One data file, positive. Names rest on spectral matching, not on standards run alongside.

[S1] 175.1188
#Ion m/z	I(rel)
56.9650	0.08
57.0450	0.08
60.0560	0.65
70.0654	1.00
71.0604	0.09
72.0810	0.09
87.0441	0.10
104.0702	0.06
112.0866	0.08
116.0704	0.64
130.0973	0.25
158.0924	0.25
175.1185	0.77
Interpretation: C6H14N4O2, seen as [M+H]+. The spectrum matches Arginine, N=C(N)NCCCC(N)C(=O)O (MSI level 2). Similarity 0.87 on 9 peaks. It comes off at 0.4 min.
Assigned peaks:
- 70.0654 = C4H8N+
- 72.0810 = C4H10N+
- 112.0866 = C5H10N3+ (CH5NO2 lost)
- 116.0704 = C5H10NO2+ from *CCCC(N)C(=O)O
- 130.0973 = C5H12N3O+ (CH3NO lost)
- 158.0924 = C6H12N3O2+ (NH3 lost)
- 175.1185 = C6H15N4O2+ precursor

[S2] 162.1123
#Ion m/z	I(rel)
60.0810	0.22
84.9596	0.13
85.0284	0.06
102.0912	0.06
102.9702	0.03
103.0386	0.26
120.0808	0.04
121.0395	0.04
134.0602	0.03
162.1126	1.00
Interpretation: The ion is C7H16NO3+. Confidence 1.00. It comes off at 0.5 min.
Assigned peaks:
- 60.0810 = C3H10N+
- 85.0284 = C4H5O2+ (C3H11NO lost)
- 102.0912 = C5H12NO+ (C2H4O2 lost)
- 103.0386 = C4H7O3+ (C3H9N lost)
- 162.1126 = C7H16NO3+ precursor

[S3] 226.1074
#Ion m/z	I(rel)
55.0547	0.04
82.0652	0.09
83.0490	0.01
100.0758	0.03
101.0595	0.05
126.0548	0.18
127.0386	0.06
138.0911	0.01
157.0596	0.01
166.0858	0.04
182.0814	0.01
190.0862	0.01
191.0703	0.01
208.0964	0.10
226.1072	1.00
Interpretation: The ion is C11H16NO4+. Confidence 0.98. It comes off at 0.6 min.
Assigned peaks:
- 55.0547 = C4H7+
- 82.0652 = C5H8N+
- 83.0490 = C5H7O+
- 100.0758 = C5H10NO+
- 101.0595 = C5H9O2+
- 126.0548 = C6H8NO2+
- 127.0386 = C6H7O3+ (C5H9NO lost)
- 166.0858 = C9H12NO2+ (C2H4O2 lost)
- 208.0964 = C11H14NO3+ (H2O lost)
- 226.1072 = C11H16NO4+ precursor

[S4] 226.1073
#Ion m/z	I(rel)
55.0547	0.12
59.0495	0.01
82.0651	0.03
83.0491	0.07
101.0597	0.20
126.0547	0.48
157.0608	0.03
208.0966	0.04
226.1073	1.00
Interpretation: Ion formula probably C11H16NO4+. Confidence 0.63. It comes off at 0.8 min.
Assigned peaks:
- 55.0547 = C4H7+
- 82.0651 = C5H8N+
- 83.0491 = C5H7O+
- 101.0597 = C5H9O2+
- 126.0547 = C6H8NO2+
- 208.0966 = C11H14NO3+ (H2O lost)
- 226.1073 = C11H16NO4+ precursor
Structure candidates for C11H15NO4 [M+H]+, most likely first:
- 5-(3-hydroxy-2-methyl-4-oxo-1-pyridinyl)pentanoic acid, Cc1c(O)c(=O)ccn1CCCCC(=O)O 35%
- other 65%

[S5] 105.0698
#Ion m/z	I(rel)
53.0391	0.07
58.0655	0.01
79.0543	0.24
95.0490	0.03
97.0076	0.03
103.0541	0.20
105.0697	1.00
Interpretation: The ion is C8H9+. Confidence 1.00. It comes off at 0.8 min.
Assigned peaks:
- 53.0391 = C4H5+ (C4H4 lost)
- 79.0543 = C6H7+ (C2H2 lost)
- 105.0697 = C8H9+ precursor

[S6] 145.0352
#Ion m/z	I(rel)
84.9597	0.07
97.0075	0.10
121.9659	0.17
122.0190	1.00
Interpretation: No annotation. It comes off at 2.8 min.

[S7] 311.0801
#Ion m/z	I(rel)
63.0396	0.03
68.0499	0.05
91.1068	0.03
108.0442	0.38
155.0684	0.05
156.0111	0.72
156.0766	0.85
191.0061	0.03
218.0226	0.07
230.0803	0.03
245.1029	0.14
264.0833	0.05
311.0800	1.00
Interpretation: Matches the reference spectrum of Sulfadimethoxine. Formula C12H14N4O4S, ion [M+H]+, structure N(c1cc(OC)nc(OC)n1)S(=O)(=O)c1ccc(N)cc1. Isomers are not excluded. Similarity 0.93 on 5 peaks. It comes off at 3.8 min.
Assigned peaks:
- 108.0442 = C6H6NO+
- 156.0111 = C6H6NO2S+ from *S(=O)(=O)c1ccc(N)cc1
- 156.0766 = C6H10N3O2+ from *Nc1cc(OC)nc(OC)n1
- 218.0226 = C6H8N3O4S+ from *S(=O)(=O)Nc1cc(OC)nc(OC)n1
- 245.1029 = C12H13N4O2+ (H2O2S lost)
- 311.0800 = C12H15N4O4S+ precursor

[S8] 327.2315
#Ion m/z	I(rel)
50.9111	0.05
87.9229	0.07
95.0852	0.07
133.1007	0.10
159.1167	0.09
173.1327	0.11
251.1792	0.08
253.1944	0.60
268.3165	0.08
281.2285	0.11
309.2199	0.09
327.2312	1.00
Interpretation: The ion is C22H31O2+. Confidence 1.00. It comes off at 4.0 min.
Assigned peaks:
- 95.0852 = C7H11+
- 133.1007 = C10H13+
- 159.1167 = C12H15+
- 173.1327 = C13H17+
- 251.1792 = C19H23+ (C3H8O2 lost)
- 253.1944 = C19H25+ (C3H6O2 lost)
- 309.2199 = C22H29O+ (H2O lost)
- 327.2312 = C22H31O2+ precursor

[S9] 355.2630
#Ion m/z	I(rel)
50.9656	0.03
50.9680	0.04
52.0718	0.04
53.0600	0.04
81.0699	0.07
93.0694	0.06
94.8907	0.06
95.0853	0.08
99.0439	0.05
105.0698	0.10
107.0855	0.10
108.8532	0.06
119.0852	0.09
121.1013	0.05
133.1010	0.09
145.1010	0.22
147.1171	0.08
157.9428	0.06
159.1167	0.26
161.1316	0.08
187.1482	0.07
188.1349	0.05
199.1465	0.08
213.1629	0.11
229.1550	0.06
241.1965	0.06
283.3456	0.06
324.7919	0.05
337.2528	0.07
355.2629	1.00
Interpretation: The ion is C24H35O2+. Confidence 1.00. It comes off at 4.1 min.
Assigned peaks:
- 81.0699 = C6H9+
- 93.0694 = C7H9+
- 95.0853 = C7H11+
- 99.0439 = C5H7O2+
- 105.0698 = C8H9+
- 107.0855 = C8H11+
- 119.0852 = C9H11+
- 121.1013 = C9H13+
- 133.1010 = C10H13+
- 145.1010 = C11H13+
- 147.1171 = C11H15+
- 159.1167 = C12H15+
- 161.1316 = C12H17+
- 187.1482 = C14H19+
- 213.1629 = C16H21+
- 337.2528 = C24H33O+ (H2O lost)
- 355.2629 = C24H35O2+ precursor

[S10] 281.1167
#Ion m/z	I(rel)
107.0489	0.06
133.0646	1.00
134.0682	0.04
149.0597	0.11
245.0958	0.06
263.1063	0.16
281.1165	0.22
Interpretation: The ion is C18H17O3+. Class: Furanoid lignans. Confidence 0.98. It comes off at 4.2 min.
Assigned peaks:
- 107.0489 = C7H7O+
- 133.0646 = C9H9O+
- 149.0597 = C9H9O2+
- 245.0958 = C18H13O+ (2 H2O lost)
- 263.1063 = C18H15O2+ (H2O lost)
- 281.1165 = C18H17O3+ precursor
Structure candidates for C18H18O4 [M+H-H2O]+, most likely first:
- Enterolactone, O=C1OCC(Cc2cccc(O)c2)C1Cc1cccc(O)c1 30%
- other 70%

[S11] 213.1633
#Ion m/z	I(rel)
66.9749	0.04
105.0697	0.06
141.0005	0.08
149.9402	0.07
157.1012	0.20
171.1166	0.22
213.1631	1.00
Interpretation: The ion is C16H21+. Confidence 0.96. It comes off at 4.7 min.
Assigned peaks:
- 105.0697 = C8H9+
- 157.1012 = C12H13+ (C4H8 lost)
- 171.1166 = C13H15+ (C3H6 lost)
- 213.1631 = C16H21+ precursor

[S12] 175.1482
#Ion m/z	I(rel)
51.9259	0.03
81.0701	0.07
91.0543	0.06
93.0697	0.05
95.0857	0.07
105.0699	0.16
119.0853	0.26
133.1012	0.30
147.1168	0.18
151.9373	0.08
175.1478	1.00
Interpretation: The ion is C13H19+. Confidence 1.00. It comes off at 4.7 min.
Assigned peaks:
- 81.0701 = C6H9+ (C7H10 lost)
- 91.0543 = C7H7+ (C6H12 lost)
- 93.0697 = C7H9+ (C6H10 lost)
- 95.0857 = C7H11+ (C6H8 lost)
- 105.0699 = C8H9+ (C5H10 lost)
- 119.0853 = C9H11+ (C4H8 lost)
- 133.1012 = C10H13+ (C3H6 lost)
- 147.1168 = C11H15+ (C2H4 lost)
- 175.1478 = C13H19+ precursor

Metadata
Species: Rattus
Mass spectrometer: Q Exactive
Preparation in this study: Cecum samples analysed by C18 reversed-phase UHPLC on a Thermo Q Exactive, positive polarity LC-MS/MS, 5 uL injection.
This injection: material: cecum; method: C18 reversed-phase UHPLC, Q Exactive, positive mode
Data set: SEED - Rat Cecum
